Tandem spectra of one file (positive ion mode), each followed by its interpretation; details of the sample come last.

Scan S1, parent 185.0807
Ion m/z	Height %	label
185.081	37.4	C9H13O4+ precursor
171.063	4.8
170.057	44.2	C8H10O4+•
155.036	6.5
154.062	26.8	C8H10O3+•
153.055	100.0	C8H9O3+ (loss of CH4O)
139.041	5.6
125.060	45.2	C7H9O2+ (loss of C2H4O2)
121.103	5.4
97.102	8.9	C7H13+ (loss of C2O4)
97.066	6.2
88.023	8.5
83.087	8.1
81.071	5.1
-> Likely formula C9H12O4 ([M+H]+, ion C9H13O4+). (p = 0.99). RT = 3 s

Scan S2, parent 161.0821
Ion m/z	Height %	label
161.082	100.0	C8H9N4+ precursor
134.071	17.0	C7H8N3+ (loss of HCN)
121.064	22.5	C6H7N3+•
120.056	82.0	C6H6N3+ (loss of C2H3N)
119.061	17.9	C7H7N2+ (loss of CH2N2)
111.056	9.6
108.056	5.7	C5H6N3+ (loss of C3H3N)
107.061	4.8	C6H7N2+ (loss of C2H2N2)
105.034	11.9
96.045	19.1
95.061	15.9	C5H7N2+ (loss of C3H2N2)
93.045	51.5	C5H5N2+ (loss of C3H4N2)
92.050	8.1	C6H6N+ (loss of C2H3N3)
79.030	10.8	C4H3N2+ (loss of C4H6N2)
-> Composition C8H9N4+; not identified further. (p = 0.97). RT = 8 s

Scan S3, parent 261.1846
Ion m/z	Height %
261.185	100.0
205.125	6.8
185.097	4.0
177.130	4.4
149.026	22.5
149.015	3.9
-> No annotation. RT = 20 s

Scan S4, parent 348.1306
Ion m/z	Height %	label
348.130	100.0	C15H18N5O5+ precursor
304.111	9.9
303.108	50.1	C14H15N4O4+ (loss of CH3NO)
277.093	7.5	C12H13N4O4+ (loss of C3H5NO)
259.082	9.9	C12H11N4O3+ (loss of C3H7NO2)
231.088	4.9	C11H11N4O2+
217.094	4.7
216.088	36.4	C10H10N5O+
214.061	14.4	C11H8N3O2+
203.096	13.6
188.082	10.5	C10H10N3O+
176.082	10.5	C9H10N3O+
173.129	4.6
86.098	4.8
-> Kinetin Riboside, OCC1OC(n2cnc3c(NCc4ccco4)ncnc32)C(O)C1O or a close isomer (C15H17N5O5, [M+H]+). (p = 0.91). RT = 34 s.
Candidates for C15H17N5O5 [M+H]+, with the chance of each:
- Kinetin Riboside, OCC1OC(n2cnc3c(NCc4ccco4)ncnc32)C(O)C1O: 0.48
- CC#Cc1nc(N)c2c(C(N)=O)cn(C3OC(CO)C(O)C3O)c2n1: 0.06
- none of these: 0.46

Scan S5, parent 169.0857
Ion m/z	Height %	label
151.075	42.6	C9H11O2+ (loss of H2O)
151.039	57.1
141.055	46.2	C7H9O3+ (loss of C2H4)
125.060	100.0	C7H9O2+ (loss of C2H4O)
124.076	42.3
123.081	61.8
111.044	39.0	C6H7O2+ (loss of C3H6O)
109.065	61.3	C7H9O+ (loss of C2H4O2)
95.087	42.6
95.050	75.3	C6H7O+ (loss of C3H6O2)
85.029	37.7	C4H5O2+ (loss of C5H8O)
83.050	58.8	C5H7O+ (loss of C4H6O2)
82.066	37.8
81.070	53.8	C6H9+ (loss of C3H4O3)
-> Composition C9H13O3+; not identified further. (p = 0.99). RT = 39 s

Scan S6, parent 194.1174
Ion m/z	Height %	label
194.117	100.0	C11H16NO2+ precursor
173.012	5.8
170.973	5.8
152.107	9.1	C9H14NO+ (loss of C2H2O)
150.055	10.8	C8H8NO2+ (loss of C3H8)
135.081	8.5	C9H11O+ (loss of C2H5NO)
135.044	32.0	C8H7O2+ (loss of C3H9N)
133.086	15.4
108.081	7.6	C7H10N+ (loss of C4H6O2)
107.049	7.6	C7H7O+ (loss of C4H9NO)
95.050	6.4	C6H7O+ (loss of C5H9NO)
94.066	9.0	C6H8N+
89.060	59.1
87.045	6.2
-> Composition C11H16NO2+; not identified further. (p = 1.00). RT = 44 s

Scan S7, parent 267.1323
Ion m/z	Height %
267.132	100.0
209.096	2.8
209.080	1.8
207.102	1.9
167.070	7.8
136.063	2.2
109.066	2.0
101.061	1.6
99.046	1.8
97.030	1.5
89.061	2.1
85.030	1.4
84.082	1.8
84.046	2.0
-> No annotation. RT = 45 s

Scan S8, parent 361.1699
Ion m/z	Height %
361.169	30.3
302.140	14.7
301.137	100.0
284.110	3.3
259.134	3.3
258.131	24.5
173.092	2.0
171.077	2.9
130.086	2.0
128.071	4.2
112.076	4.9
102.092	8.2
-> No confident match or formula. RT = 45 s

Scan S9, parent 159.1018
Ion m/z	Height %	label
146.961	5.1
142.095	4.2
141.091	44.2	C8H13O2+ (loss of H2O)
135.945	4.8
131.974	6.5
128.951	9.1
125.060	5.6	C7H9O2+ (loss of CH6O)
123.081	7.1
113.964	16.3
113.060	5.2	C6H9O2+ (loss of C2H6O)
98.068	7.9
97.065	100.0	C6H9O+ (loss of C2H6O2)
95.086	6.8	C7H11+ (loss of CH2O2 + H2O)
81.070	7.7	C6H9+ (loss of C2H6O3)
-> Likely formula C8H14O3 ([M+H]+, ion C8H15O3+). (p = 0.96). RT = 46 s

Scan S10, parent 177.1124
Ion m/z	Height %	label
142.094	9.2
141.091	79.2	C8H13O2+ (loss of 2 H2O)
128.951	2.0
123.081	9.7
119.049	7.7
98.068	8.1
97.065	100.0	C6H9O+ (loss of C2H8O3)
95.086	7.0	C7H11+ (loss of CH6O4)
91.055	2.4
81.070	6.5	C6H9+ (loss of C2H8O4)
-> Likely formula C8H16O4 ([M+H]+, ion C8H17O4+). (p = 0.97). RT = 47 s.
Candidates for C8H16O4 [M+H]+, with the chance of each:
- CC(O)C1(O)CCC(O)OC1C (in silico): 0.18
- 2,3-Dihydropyrenophorolic acid, CC(O)CCC(O)CCC(=O)O: 0.04
- none of these: 0.78

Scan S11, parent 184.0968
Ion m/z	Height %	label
184.097	21.3	C9H14NO3+ precursor
166.086	44.3	C9H12NO2+ (loss of H2O)
149.060	9.8	C9H9O2+ (loss of H2O + NH3)
143.118	14.9
138.091	22.9	C8H12NO+ (loss of CH2O2)
126.091	100.0	C7H12NO+ (loss of C2H2O2)
125.107	27.2
125.060	16.0	C7H9O2+ (loss of C2H5NO)
121.065	15.7	C8H9O+ (loss of CH5NO2)
109.065	13.5	C7H9O+ (loss of C2H5NO2)
102.092	12.7	C5H12NO+ (loss of C4H2O2)
98.060	62.2	C5H8NO+ (loss of C4H6O2)
97.065	11.3	C6H9O+ (loss of C3H5NO2)
87.045	21.0	C4H7O2+ (loss of C5H7NO)
-> Composition C9H14NO3+; not identified further. (p = 0.99). RT = 49 s

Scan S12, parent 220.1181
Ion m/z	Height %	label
203.091	19.7	C9H15O5+ (loss of NH3)
187.030	8.0
186.084	13.9
185.081	100.0	C9H13O4+ (loss of H2O + NH3)
167.070	29.4	C9H11O3+ (loss of 2 H2O + NH3)
149.062	17.1
143.070	24.2	C7H11O3+ (loss of C2H7NO2)
141.093	8.3
139.075	13.7	C8H11O2+ (loss of CH7NO3)
125.060	30.4	C7H9O2+ (loss of C2H9NO3)
123.082	6.2
121.065	18.1	C8H9O+ (loss of CH9NO4)
95.050	6.2
85.029	10.9	C4H5O2+
-> Likely formula C9H14O5 ([M+NH4]+, ion C9H18NO5+). (p = 0.97). RT = 50 s.
Candidates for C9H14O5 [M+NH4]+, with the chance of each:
- 3-hydroxy-4-(6-oxooxan-2-yl)butanoic acid, O=C(O)CC(O)CC1CCCC(=O)O1: 0.04
- 4-oxononanedioic acid, O=C(O)CCCCC(=O)CCC(=O)O: 0.04
- O=C(O)CCC1CCC(CC(=O)O)O1 (in silico): 0.03
- none of these: 0.89

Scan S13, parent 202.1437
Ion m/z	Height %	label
202.144	26.2	C10H20NO3+ precursor
185.012	28.3
184.133	100.0	C10H18NO2+ (loss of H2O)
169.086	22.2
159.033	15.8
141.091	27.7	C8H13O2+ (loss of C2H7NO)
129.055	15.1	C6H9O3+ (loss of C4H11N)
116.107	15.9	C6H14NO+ (loss of C4H6O2)
114.055	23.2	C5H8NO2+ (loss of C5H12O)
111.044	23.0	C6H7O2+ (loss of C4H13NO)
101.060	18.4	C5H9O2+
87.045	32.7	C4H7O2+
86.061	64.5	C4H8NO+
81.070	15.2	C6H9+
-> Likely formula C10H19NO3 ([M+H]+, ion C10H20NO3+). (p = 0.88). RT = 54 s

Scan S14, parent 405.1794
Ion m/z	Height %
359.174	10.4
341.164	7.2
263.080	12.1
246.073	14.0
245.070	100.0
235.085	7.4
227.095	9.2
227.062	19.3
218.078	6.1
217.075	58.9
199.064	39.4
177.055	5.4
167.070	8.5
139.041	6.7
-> No confident match or formula. RT = 60 s

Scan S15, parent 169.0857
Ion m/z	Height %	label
169.086	9.8	C9H13O3+ precursor
151.075	38.4	C9H11O2+ (loss of H2O)
133.065	49.7	C9H9O+ (loss of 2 H2O)
125.060	100.0	C7H9O2+ (loss of C2H4O)
123.081	43.0
118.047	13.5
111.044	19.9	C6H7O2+ (loss of C3H6O)
109.065	24.9	C7H9O+ (loss of C2H4O2)
105.070	35.7	C8H9+ (loss of CH2O2 + H2O)
101.060	10.9	C5H9O2+ (loss of C4H4O)
97.065	39.0	C6H9O+ (loss of C3H4O2)
95.086	32.7	C7H11+ (loss of C2H2O3)
81.070	21.3	C6H9+ (loss of C3H4O3)
79.055	10.3	C6H7+ (loss of C3H6O3)
-> Composition C9H13O3+; not identified further. May be an in-source fragment. (p = 1.00). RT = 60 s

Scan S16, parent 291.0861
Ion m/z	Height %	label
291.089	6.9	C15H15O6+ precursor
207.065	10.6	C11H11O4+ (loss of C4H4O2)
179.070	4.2	C10H11O3+
165.057	17.7
161.060	5.2	C10H9O2+
147.044	18.3	C9H7O2+
140.042	10.2
139.039	100.0	C7H7O3+
128.072	3.3
124.048	3.6
123.044	50.6	C7H7O2+
119.051	3.3
95.051	3.3
85.040	5.0
-> Neutral formula C15H14O6 ([M+H]+); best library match epicatechin, SMILES Oc1cc(O)c2c(c1)OC(c1ccc(O)c(O)c1)C(O)C2. Alternative with the same formula: 3`,4,4`,5,7-Pentahydroxyflavan (Oc1cc(O)c2c(c1)OC(c1ccc(O)c(O)c1)CC2O). RT = 60 s

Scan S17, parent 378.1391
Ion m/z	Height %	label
200.063	13.3
199.060	100.0	C9H11O5+
181.049	9.7	C9H9O4+
180.087	5.4	C6H14NO5+
156.074	5.5
155.070	65.5	C8H11O3+
145.049	4.7	C6H9O4+
141.050	4.3
140.047	49.6	C7H8O3+•
127.039	4.5	C6H7O3+
123.044	13.2	C7H7O2+
97.029	4.0	C5H5O2+
95.050	6.8	C6H7O+
85.029	12.1	C4H5O2+
-> Glucosyringic acid, COc1cc(C(=O)O)cc(OC)c1OC1OC(CO)C(O)C(O)C1O or a close isomer (C15H20O10, [M+NH4]+). (p = 0.94). RT = 63 s.
Candidates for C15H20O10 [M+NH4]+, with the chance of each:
- Glucosyringic acid, COc1cc(C(=O)O)cc(OC)c1OC1OC(CO)C(O)C(O)C1O: 0.40
- Benzoic acid + 1O, 2MeO, O-Hex, COc1cc(C(=O)OC2OC(CO)C(O)C(O)C2O)cc(OC)c1O: 0.12
- none of these: 0.48

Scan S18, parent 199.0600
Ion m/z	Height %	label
199.060	3.0	C9H11O5+ precursor
181.099	3.6
181.049	6.9	C9H9O4+ (loss of H2O)
156.074	2.7
155.070	23.4	C8H11O3+ (loss of CO2)
153.091	3.6
141.050	8.4
140.047	100.0	C7H8O3+•
123.044	17.0	C7H7O2+ (loss of C2H4O3)
109.065	3.0
99.081	3.3
95.050	26.6	C6H7O+
93.070	2.4
84.960	3.3
-> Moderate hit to Syringic acid, COc1cc(C(=O)O)cc(OC)c1O; C9H10O5 as [M+H]+. The formula is firmer than the structure. Class: Benzenoids / Benzene and substituted derivatives. Possibly an in-source product of S17. RT = 65 s

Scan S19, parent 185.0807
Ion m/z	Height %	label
185.081	24.7	C9H13O4+ precursor
153.055	20.4	C8H9O3+ (loss of CH4O)
151.077	21.3
139.075	25.5	C8H11O2+ (loss of CH2O2)
126.091	16.3
125.060	100.0	C7H9O2+ (loss of C2H4O2)
123.081	13.9
121.066	18.1
111.081	17.5	C7H11O+ (loss of C2H2O3)
111.044	17.1	C6H7O2+ (loss of C3H6O2)
109.065	28.9	C7H9O+ (loss of C2H4O3)
107.086	13.9	C8H11+ (loss of CH2O4)
97.065	14.1	C6H9O+ (loss of C3H4O3)
85.065	26.8	C5H9O+
-> Likely formula C9H12O4 ([M+H]+, ion C9H13O4+). (p = 0.73). RT = 67 s

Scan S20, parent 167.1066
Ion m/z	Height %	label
167.109	37.2
151.075	34.1	C9H11O2+ (loss of CH4)
149.060	75.7
125.060	100.0	C7H9O2+ (loss of C3H6)
123.081	50.7
121.065	28.8	C8H9O+ (loss of C2H6O)
109.065	88.9	C7H9O+ (loss of C3H6O)
107.086	49.2	C8H11+ (loss of C2H4O2)
97.065	31.1	C6H9O+ (loss of C4H6O)
95.086	45.0	C7H11+ (loss of C3H4O2)
93.071	29.4
85.065	54.7	C5H9O+ (loss of C5H6O)
84.960	66.1
81.070	36.3	C6H9+ (loss of C4H6O2)
-> Likely formula C10H14O2 ([M+H]+, ion C10H15O2+). (p = 0.91). RT = 68 s

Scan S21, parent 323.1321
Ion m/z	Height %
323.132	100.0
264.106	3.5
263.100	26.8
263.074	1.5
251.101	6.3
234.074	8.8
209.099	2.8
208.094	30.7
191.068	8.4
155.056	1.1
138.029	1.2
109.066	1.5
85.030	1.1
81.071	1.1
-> Not annotated. RT = 70 s

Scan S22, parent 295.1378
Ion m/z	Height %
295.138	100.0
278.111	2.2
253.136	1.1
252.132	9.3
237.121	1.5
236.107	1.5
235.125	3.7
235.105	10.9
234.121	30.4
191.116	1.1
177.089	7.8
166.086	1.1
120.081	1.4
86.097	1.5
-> Not annotated. RT = 76 s

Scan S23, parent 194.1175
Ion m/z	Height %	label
194.117	100.0	C11H16NO2+ precursor
173.031	15.8
152.107	61.5	C9H14NO+ (loss of C2H2O)
149.098	17.5
136.114	15.2
135.082	25.3
135.044	51.7	C8H7O2+ (loss of C3H9N)
134.096	18.5	C9H12N+ (loss of C2H4O2)
116.968	43.1
108.081	12.1	C7H10N+ (loss of C4H6O2)
107.086	17.3	C8H11+ (loss of C3H5NO2)
93.071	11.6
89.060	26.0
84.082	22.1
-> Composition C11H16NO2+; not identified further. (p = 0.99). RT = 77 s.
Candidates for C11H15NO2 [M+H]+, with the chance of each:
- C=C1CC(C)(C)C(NC(C)=O)=CC1=O: 0.10
- C=C1CC(C)(C)C=C(NC(C)=O)C1=O: 0.06
- none of these: 0.84

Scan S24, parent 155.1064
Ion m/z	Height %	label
155.107	81.5	C9H15O2+ precursor
137.096	17.9	C9H13O+ (loss of H2O)
137.060	19.8
127.077	20.6
113.964	29.7
111.081	24.5	C7H11O+ (loss of C2H4O)
109.101	18.5	C8H13+ (loss of CH2O2)
109.065	28.7	C7H9O+ (loss of C2H6O)
99.044	40.6	C5H7O2+ (loss of C4H8)
97.065	100.0	C6H9O+ (loss of C3H6O)
95.086	39.9	C7H11+ (loss of C2H4O2)
95.050	45.0	C6H7O+ (loss of C3H8O)
93.070	21.8	C7H9+ (loss of C2H6O2)
81.070	17.8	C6H9+ (loss of C3H6O2)
-> Composition C9H15O2+; not identified further. (p = 1.00). RT = 81 s

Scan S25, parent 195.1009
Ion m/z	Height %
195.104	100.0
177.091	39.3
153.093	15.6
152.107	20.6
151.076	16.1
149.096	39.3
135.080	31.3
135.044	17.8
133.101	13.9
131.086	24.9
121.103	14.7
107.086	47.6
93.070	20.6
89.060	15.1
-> No confident match or formula. RT = 85 s

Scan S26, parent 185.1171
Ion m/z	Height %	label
167.107	23.9	C10H15O2+ (loss of H2O)
163.940	10.6
153.057	15.2
149.098	12.7
125.096	100.0
125.060	12.8	C7H9O2+ (loss of C3H8O)
123.081	13.9
121.103	10.4
111.081	10.8	C7H11O+ (loss of C3H6O2)
109.065	35.0	C7H9O+ (loss of C3H8O2)
107.086	83.2	C8H11+ (loss of C2H6O3)
95.086	10.8	C7H11+ (loss of C3H6O3)
85.065	36.4	C5H9O+
81.070	14.6	C6H9+
-> Likely formula C10H16O3 ([M+H]+, ion C10H17O3+). (p = 0.90). RT = 86 s.
Candidates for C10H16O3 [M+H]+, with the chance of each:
- 3-isopropenyl-6-oxoheptanoic acid, C=C(C)C(CCC(C)=O)CC(=O)O: 0.14
- none of these: 0.86

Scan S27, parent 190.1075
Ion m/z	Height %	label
174.087	11.5
173.081	100.0	C8H13O4+ (loss of NH3)
167.977	35.1
159.067	8.3
155.072	38.3
139.982	21.5
138.065	9.7
137.060	94.9	C8H9O2+ (loss of 2 H2O + NH3)
127.075	22.0	C7H11O2+ (loss of CH5NO2)
116.966	12.1
111.046	11.4
109.065	18.6	C7H9O+ (loss of CH7NO3)
105.963	9.4
81.070	19.8	C6H9+
-> Likely formula C8H12O4 ([M+NH4]+, ion C8H16NO4+). (p = 0.97). RT = 87 s

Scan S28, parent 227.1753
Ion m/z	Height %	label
227.175	48.2	C12H23N2O2+ precursor
209.165	29.7	C12H21N2O+ (loss of H2O)
168.101	5.3
167.106	8.7	C10H15O2+ (loss of C2H8N2)
166.123	19.8	C10H16NO+ (loss of C2H7NO)
149.096	12.2	C10H13O+ (loss of C2H10N2O)
127.087	5.6	C6H11N2O+
109.065	5.4	C7H9O+
108.081	6.5	C7H10N+
107.086	5.5	C8H11+
101.116	7.6
100.112	100.0	C6H14N+
85.065	48.6	C5H9O+
84.081	13.4	C5H10N+
-> Composition C12H23N2O2+; not identified further. (p = 0.97). RT = 89 s

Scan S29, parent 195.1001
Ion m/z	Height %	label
195.103	85.1	C11H15O3+ precursor
177.091	31.7	C11H13O2+ (loss of H2O)
152.109	36.2
151.076	35.5	C9H11O2+ (loss of C2H4O)
149.096	100.0	C10H13O+ (loss of CH2O2)
137.060	31.2	C8H9O2+ (loss of C3H6O)
135.080	64.4	C9H11O+ (loss of C2H4O2)
135.044	34.8	C8H7O2+ (loss of C3H8O)
121.103	56.2
109.066	45.7
107.086	69.9	C8H11+ (loss of C3H4O3)
99.045	51.2	C5H7O2+ (loss of C6H8O)
95.050	35.0	C6H7O+
93.070	36.4	C7H9+
-> Composition C11H15O3+; not identified further. (p = 0.92). RT = 91 s

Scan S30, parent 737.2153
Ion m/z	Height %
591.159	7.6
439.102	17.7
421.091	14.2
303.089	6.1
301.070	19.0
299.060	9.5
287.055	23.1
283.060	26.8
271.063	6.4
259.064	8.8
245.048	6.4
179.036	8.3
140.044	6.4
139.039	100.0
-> Not annotated. RT = 94 s

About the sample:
Organism listed for the study: Bike
Instrument: Q Exactive
Study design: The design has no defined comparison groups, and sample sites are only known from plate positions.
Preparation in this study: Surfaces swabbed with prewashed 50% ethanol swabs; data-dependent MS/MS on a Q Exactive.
Setting: bike and helmet surfaces
Extract: 50% ethanol swab
Material: swab of bike, helmet or lock surface
Data set: Wide MS Course Human Habitat Group 1
